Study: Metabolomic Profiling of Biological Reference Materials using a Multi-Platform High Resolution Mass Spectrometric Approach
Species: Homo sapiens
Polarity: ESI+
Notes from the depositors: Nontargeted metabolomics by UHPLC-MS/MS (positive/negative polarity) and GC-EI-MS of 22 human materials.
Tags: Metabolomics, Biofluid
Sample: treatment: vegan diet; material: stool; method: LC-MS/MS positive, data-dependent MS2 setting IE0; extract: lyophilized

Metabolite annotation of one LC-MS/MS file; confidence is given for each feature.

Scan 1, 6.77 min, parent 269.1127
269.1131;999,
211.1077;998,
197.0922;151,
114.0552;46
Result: Ion formula C12H17N2O5+; adduct and structure open. (p = 0.98).
Peak formulas, by exact mass: 114.0552 = C5H8NO2+ (C7H9NO3 lost); 197.0922 = C9H13N2O3+ (C3H4O2 lost); 211.1077 = C10H15N2O3+ (C2H2O2 lost); 269.1131 = C12H17N2O5+ precursor

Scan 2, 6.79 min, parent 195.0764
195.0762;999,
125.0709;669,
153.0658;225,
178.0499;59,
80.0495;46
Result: Ion formula C9H11N2O3+; adduct and structure open. (p = 0.98).
Peak formulas, by exact mass: 80.0495 = C5H6N+ (C4H5NO3 lost); 125.0709 = C6H9N2O+ (C3H2O2 lost); 153.0658 = C7H9N2O2+ (C2H2O lost); 178.0499 = C9H8NO3+ (NH3 lost); 195.0762 = C9H11N2O3+ precursor

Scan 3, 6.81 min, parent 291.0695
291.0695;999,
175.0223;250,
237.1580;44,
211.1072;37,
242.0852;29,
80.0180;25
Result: C10H12N4NaO5+; most likely C10H12N4O5 as [M+Na]+. No structure assigned. Class: Purine nucleosides. This ion alone may not settle the call. (p = 0.93).
Peak formulas, by exact mass: 175.0223 = C5H4N4NaO2+ (C5H8O3 lost); 291.0695 = C10H12N4NaO5+ precursor

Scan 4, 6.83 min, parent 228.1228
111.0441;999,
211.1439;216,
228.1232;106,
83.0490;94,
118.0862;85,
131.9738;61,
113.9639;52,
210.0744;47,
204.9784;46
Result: Ion formula C11H18NO4+; adduct and structure open. (p = 1.00).
Peak formulas, by exact mass: 83.0490 = C5H7O+ (C6H11NO3 lost); 111.0441 = C6H7O2+ (C5H11NO2 lost); 118.0862 = C5H12NO2+ (C6H6O2 lost); 228.1232 = C11H18NO4+ precursor

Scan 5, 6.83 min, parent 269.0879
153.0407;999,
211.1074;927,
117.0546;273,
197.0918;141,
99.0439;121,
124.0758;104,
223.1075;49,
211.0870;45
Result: C10H13N4O5+; most likely C10H12N4O5 as [M+H]+. No structure assigned. (p = 0.92).
Peak formulas, by exact mass: 99.0439 = C5H7O2+ (C5H6N4O3 lost); 117.0546 = C5H9O3+ (C5H4N4O2 lost); 124.0758 = C7H10NO+ (C3H3N3O4 lost); 153.0407 = C5H5N4O2+ (C5H8O3 lost); 197.0918 = C9H13N2O3+ (CN2O2 lost)
